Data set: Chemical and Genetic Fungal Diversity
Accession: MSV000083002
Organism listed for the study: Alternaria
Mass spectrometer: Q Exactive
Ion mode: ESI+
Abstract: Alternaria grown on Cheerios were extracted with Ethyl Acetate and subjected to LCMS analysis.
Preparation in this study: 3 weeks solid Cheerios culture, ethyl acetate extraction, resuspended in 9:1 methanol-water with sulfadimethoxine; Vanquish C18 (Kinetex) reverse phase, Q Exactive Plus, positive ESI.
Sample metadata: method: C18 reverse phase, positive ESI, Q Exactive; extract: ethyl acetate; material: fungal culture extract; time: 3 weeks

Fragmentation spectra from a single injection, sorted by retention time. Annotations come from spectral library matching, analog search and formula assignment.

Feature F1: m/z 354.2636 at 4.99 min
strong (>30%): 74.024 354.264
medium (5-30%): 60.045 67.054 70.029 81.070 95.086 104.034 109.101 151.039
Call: Fragment formulas: 104.034 C3H6NO3+, 95.086 C7H11+, 81.070 C6H9+, 74.024 C2H4NO2+, 70.029 C3H4NO+, 60.045 C2H6NO+. The ion is C20H36NO4+. Confidence 1.00.

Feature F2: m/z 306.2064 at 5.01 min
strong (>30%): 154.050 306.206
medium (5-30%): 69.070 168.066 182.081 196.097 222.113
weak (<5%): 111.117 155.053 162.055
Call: Fragment formulas: 196.097 C10H14NO3+, 154.050 C7H8NO3+. Ion C18H28NO3+, likely [M+H]+ of C18H27NO3; structure open. Confidence 0.99.
Ranked candidates for C18H27NO3 [M+H]+: C=CC1(C)CC(C)CC(C)C1c1c(OC)ccn(OC)c1=O (10%); CCC1Oc2ccn(OC)c(=O)c2C2C(C)CC(C)CC12C (in silico) (4%); CCCC1Oc2ccn(O)c(=O)c2C2C(C)CC(C)CC12C (in silico) (3%); something else (83%)

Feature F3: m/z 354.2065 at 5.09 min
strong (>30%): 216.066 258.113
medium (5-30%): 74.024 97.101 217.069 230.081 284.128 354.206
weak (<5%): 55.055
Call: Peaks explained: 258.113 C15H16NO3+, 216.066 C12H10NO3+. C22H27NO3, [M+H]+, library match (level 2). SMILES CC1CC(C)C2c3c(c(-c4ccc(O)cc4)c[nH]c3=O)OC(C)C2(C)C1

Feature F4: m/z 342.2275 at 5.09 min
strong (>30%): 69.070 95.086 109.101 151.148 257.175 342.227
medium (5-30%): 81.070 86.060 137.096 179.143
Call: Fragments: 257.175 C14H25O4+, 151.148 C11H19+, 95.086 C7H11+, 69.070 C5H9+. The ion is C18H32NO5+. Confidence 0.93.

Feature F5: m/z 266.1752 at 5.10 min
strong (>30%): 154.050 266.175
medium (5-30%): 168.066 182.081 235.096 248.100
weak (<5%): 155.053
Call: Fragments: 182.081 C9H12NO3+, 154.050 C7H8NO3+. Ion C15H24NO3+, likely [M+H]+ of C15H23NO3; structure open. Confidence 0.94.

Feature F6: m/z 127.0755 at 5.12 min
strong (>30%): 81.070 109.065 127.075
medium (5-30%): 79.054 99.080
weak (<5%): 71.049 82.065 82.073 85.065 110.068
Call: Fragments: 109.065 C7H9O+, 81.070 C6H9+, 79.054 C6H7+. The ion is C7H11O2+. Confidence 1.00.

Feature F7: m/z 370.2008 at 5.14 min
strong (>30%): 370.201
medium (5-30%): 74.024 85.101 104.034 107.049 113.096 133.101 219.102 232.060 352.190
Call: Fragments: 232.060 C12H10NO4+, 219.102 C13H15O3+, 113.096 C7H13O+, 104.034 C3H6NO3+, 85.101 C6H13+, 74.024 C2H4NO2+. Best ion formula, uncertain: C22H28NO4+. Confidence 0.59.

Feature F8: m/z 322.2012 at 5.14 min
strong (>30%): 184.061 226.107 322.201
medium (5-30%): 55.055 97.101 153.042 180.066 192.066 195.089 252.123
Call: Fragments: 226.107 C11H16NO4+, 184.061 C8H10NO4+, 180.066 C9H10NO3+. Ion C18H28NO4+, likely [M+H]+ of C18H27NO4; structure open. Confidence 0.95.

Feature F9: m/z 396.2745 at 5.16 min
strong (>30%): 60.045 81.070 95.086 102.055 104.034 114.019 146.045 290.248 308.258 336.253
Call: Assigned ions: 336.253 C20H34NO3+, 290.248 C19H32NO+, 146.045 C5H8NO4+, 114.019 C4H4NO3+, 102.055 C4H8NO2+, 60.045 C2H6NO+. The ion is C22H38NO5+. Likely class: Fatty Acyls. Confidence 1.00.

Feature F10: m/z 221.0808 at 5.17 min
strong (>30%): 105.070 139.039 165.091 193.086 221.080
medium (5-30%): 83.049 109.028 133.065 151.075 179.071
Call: Main product ions: 193.086 C11H13O3+, 165.091 C10H13O2+, 139.039 C7H7O3+, 105.070 C8H9+. The ion is C12H13O4+. Confidence 1.00.

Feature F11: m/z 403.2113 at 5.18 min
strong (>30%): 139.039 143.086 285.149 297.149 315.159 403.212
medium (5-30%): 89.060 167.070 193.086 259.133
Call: Peaks explained: 285.149 C18H21O3+, 139.039 C7H7O3+. Neutral formula C23H30O6 ([M+H]+); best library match Citreoviridin, SMILES COc1cc(=O)oc(C=CC=CC=CC(C)=CC2(C)OC(C)C(C)(O)C2O)c1C. The isomer Citreoviridin 1b (COc1cc(C=CC=CC=CC(C)=CC2(C)OC(C)C(C)(O)C2O)oc(=O)c1C) fits about as well.

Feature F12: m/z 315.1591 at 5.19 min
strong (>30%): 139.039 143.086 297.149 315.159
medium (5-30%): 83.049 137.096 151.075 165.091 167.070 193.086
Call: Peaks explained: 297.149 C19H21O3+, 193.086 C11H13O3+, 167.070 C9H11O3+, 143.086 C11H11+, 139.039 C7H7O3+, 83.049 C5H7O+. The ion is C19H23O4+. Confidence 0.99. Co-elutes with F11, which gives this ion as a fragment: possibly formed in the source.

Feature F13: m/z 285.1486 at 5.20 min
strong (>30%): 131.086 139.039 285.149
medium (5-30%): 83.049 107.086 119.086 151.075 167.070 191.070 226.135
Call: Fragments: 139.039 C7H7O3+, 131.086 C10H11+. The ion is C18H21O3+. Confidence 1.00.

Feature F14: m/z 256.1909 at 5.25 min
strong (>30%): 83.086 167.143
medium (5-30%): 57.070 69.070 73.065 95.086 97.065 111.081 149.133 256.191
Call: Fragments: 167.143 C11H19O+, 149.133 C11H17+, 95.086 C7H11+, 83.086 C6H11+. The ion is C14H26NO3+. Confidence 1.00.

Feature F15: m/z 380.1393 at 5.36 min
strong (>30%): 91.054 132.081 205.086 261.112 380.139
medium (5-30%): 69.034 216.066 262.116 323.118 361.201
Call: Assigned ions: 132.081 C9H10N+, 91.054 C7H7+. Benzomalvin B, CN1C(=O)c2ccccc2-n2c(nc3ccccc3c2=O)C1=Cc1ccccc1; C24H17N3O2, [M+H]+. No standard was run. Confidence 0.94.
Ranked candidates for C24H17N3O2 [M+H]+: Benzomalvin B, CN1C(=O)c2ccccc2-n2c(nc3ccccc3c2=O)C1=Cc1ccccc1 (94%); something else (6%)

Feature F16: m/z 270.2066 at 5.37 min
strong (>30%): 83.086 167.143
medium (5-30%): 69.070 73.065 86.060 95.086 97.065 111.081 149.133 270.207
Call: The ion is C15H28NO3+. Confidence 0.96.

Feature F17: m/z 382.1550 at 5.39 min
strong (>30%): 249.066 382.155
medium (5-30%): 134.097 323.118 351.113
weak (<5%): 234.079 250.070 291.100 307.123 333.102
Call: Neutral losses: CH5N (methylamine) to 351.113. C24H19N3O2, [M+H]+: Benzomalvin-A or an isomer (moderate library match). CN1C(=O)c2ccccc2-n2c(nc3ccccc3c2=O)C1Cc1ccccc1

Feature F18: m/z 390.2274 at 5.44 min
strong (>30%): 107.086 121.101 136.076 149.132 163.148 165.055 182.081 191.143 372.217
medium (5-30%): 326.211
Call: Fragments: 372.217 C22H30NO4+, 182.081 C9H12NO3+, 149.132 C11H17+. The ion is C22H32NO5+. Confidence 1.00.

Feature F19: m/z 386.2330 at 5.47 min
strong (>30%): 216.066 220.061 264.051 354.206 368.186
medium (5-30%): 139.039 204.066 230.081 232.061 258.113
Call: Peaks explained: 354.206 C22H28NO3+, 216.066 C12H10NO3+. Ion C23H32NO4+, likely [M+H]+ of C23H31NO4; structure open. Confidence 0.98.

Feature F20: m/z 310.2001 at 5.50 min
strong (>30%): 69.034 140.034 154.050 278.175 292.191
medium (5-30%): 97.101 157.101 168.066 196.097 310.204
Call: The ion is C17H28NO4+. Confidence 1.00.

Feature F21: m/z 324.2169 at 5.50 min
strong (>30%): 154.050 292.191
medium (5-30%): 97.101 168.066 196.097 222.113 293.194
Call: Fragments: 292.191 C17H26NO3+, 154.050 C7H8NO3+. Ion C18H30NO4+, likely [M+H]+ of C18H29NO4; structure open. Confidence 0.99.

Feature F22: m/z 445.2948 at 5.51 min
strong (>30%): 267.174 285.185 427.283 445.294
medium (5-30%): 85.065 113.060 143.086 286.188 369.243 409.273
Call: Fragments: 285.185 C19H25O2+, 267.174 C19H23O+. The ion is C27H41O5+. Confidence 1.00.

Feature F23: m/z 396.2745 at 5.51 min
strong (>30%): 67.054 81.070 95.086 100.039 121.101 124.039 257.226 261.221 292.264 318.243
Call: Peaks explained: 292.264 C19H34NO+, 261.221 C18H29O+, 257.226 C19H29+, 124.039 C6H6NO2+, 100.039 C4H6NO2+, 81.070 C6H9+. The ion is C22H38NO5+. Confidence 1.00.

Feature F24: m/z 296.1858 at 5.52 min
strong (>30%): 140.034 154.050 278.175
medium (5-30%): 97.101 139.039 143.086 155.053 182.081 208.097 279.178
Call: Main product ions: 278.175 C16H24NO3+, 154.050 C7H8NO3+, 143.086 C11H11+, 140.034 C6H6NO3+. The ion is C16H26NO4+. Confidence 1.00.

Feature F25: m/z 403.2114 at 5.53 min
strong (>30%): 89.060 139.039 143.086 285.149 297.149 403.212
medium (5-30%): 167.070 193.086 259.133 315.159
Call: Fragments: 297.149 C19H21O3+, 139.039 C7H7O3+. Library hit: Citreoviridin; C23H30O6; [M+H]+; COc1cc(=O)oc(C=CC=CC=CC(C)=CC2(C)OC(C)C(C)(O)C2O)c1C. Could also be Citreoviridin 1b (COc1cc(C=CC=CC=CC(C)=CC2(C)OC(C)C(C)(O)C2O)oc(=O)c1C).

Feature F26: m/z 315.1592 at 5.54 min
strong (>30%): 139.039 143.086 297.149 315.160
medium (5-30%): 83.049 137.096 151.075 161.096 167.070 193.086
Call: Main product ions: 297.149 C19H21O3+, 143.086 C11H11+, 139.039 C7H7O3+. The ion is C19H23O4+. Confidence 0.99. Possibly an in-source product of F25.

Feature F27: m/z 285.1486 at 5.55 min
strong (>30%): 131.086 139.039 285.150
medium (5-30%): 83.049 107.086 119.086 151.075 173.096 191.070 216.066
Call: Fragments: 139.039 C7H7O3+, 131.086 C10H11+, 83.049 C5H7O+. The ion is C18H21O3+. Confidence 1.00.

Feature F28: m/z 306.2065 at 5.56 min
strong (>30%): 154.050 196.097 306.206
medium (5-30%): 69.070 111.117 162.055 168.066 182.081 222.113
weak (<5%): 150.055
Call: Fragment formulas: 222.113 C12H16NO3+, 196.097 C10H14NO3+, 154.050 C7H8NO3+. Ion C18H28NO3+, likely [M+H]+ of C18H27NO3; structure open. Confidence 0.99.
Ranked candidates for C18H27NO3 [M+H]+: C=CC1(C)CC(C)CC(C)C1c1c(OC)ccn(OC)c1=O (10%); CCC1Oc2ccn(OC)c(=O)c2C2C(C)CC(C)CC12C (in silico) (4%); CCCC1Oc2ccn(O)c(=O)c2C2C(C)CC(C)CC12C (in silico) (3%); something else (83%)

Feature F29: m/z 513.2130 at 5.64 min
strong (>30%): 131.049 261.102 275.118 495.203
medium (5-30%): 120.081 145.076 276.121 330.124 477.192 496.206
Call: Assigned ions: 495.203 C29H27N4O4+, 275.118 C18H15N2O+, 261.102 C17H13N2O+, 145.076 C9H9N2+, 131.049 C9H7O+, 120.081 C8H10N+. Ion C29H29N4O5+, likely [M+H]+ of C29H28N4O5; structure open. Likely class: Carboxylic acids and derivatives. Confidence 0.99.

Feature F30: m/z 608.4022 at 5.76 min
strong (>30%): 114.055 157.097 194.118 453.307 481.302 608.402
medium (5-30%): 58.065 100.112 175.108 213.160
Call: Peaks explained: 481.302 C24H41N4O6+, 453.307 C23H41N4O5+, 194.118 C11H16NO2+. Ion C31H54N5O7+, likely [M+H]+ of C31H53N5O7; structure open. Confidence 1.00.
Ranked candidates for C31H53N5O7 [M+H]+: CCC(C)C1NC(=O)C2CCCN2C(=O)C(C(C)CC)OC(=O)CCNC(=O)C(C)N(C)C(=O)C(C(C)CC)N(C)C1=O (7%); CCC(C)C1N=C(O)C2CCCN2C(=O)C(CC(C)C)OC(=O)CCN=C(O)C(C)N(C)C(=O)C(C(C)CC)N(C)C1=O (6%); something else (87%)

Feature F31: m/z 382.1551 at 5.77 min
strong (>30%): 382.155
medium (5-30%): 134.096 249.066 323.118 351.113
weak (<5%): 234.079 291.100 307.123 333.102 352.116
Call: Main product ions: 351.113 C23H15N2O2+, 323.118 C22H15N2O+, 249.066 C15H9N2O2+, 134.096 C9H12N+. Tentative: Benzomalvin-A (C24H19N3O2, [M+H]+), CN1C(=O)c2ccccc2-n2c(nc3ccccc3c2=O)C1Cc1ccccc1, or a close isomer.

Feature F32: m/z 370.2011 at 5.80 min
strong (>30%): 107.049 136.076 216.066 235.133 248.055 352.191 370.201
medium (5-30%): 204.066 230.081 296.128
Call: Fragment formulas: 352.191 C22H26NO3+, 216.066 C12H10NO3+, 136.076 C8H10NO+, 107.049 C7H7O+. The ion is C22H28NO4+. Confidence 1.00.

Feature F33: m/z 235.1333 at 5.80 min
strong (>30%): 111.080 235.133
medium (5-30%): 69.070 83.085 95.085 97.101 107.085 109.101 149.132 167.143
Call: Fragment formulas: 111.080 C7H11O+, 95.085 C7H11+, 83.085 C6H11+. The ion is C14H19O3+. Confidence 0.94.

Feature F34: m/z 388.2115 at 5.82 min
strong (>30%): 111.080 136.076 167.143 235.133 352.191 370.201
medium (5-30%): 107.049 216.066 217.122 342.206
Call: Peaks explained: 352.191 C22H26NO3+, 235.133 C14H19O3+, 136.076 C8H10NO+. The ion is C22H30NO5+. Confidence 1.00.

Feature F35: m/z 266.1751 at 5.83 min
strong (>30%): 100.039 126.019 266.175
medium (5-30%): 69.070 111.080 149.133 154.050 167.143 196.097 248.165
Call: Fragment formulas: 167.143 C11H19O+, 126.019 C5H4NO3+, 100.039 C4H6NO2+. The ion is C15H24NO3+. Confidence 1.00.

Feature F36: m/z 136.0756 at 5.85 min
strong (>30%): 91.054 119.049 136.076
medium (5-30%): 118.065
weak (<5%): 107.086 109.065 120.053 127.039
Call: Main product ions: 119.049 C8H7O+, 118.065 C8H8N+, 109.065 C7H9O+, 91.054 C7H7+. The ion is C8H10NO+. Confidence 1.00. May be an in-source fragment of F32.

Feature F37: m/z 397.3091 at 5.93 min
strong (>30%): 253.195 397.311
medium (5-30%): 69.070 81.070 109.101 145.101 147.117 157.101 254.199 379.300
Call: Fragments: 253.195 C19H25+, 147.117 C11H15+, 109.101 C8H13+, 69.070 C5H9+. The ion is C27H41O2+. Confidence 1.00.

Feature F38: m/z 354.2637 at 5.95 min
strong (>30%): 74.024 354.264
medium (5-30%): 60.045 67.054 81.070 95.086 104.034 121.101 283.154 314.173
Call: The ion is C20H36NO4+. Confidence 1.00.
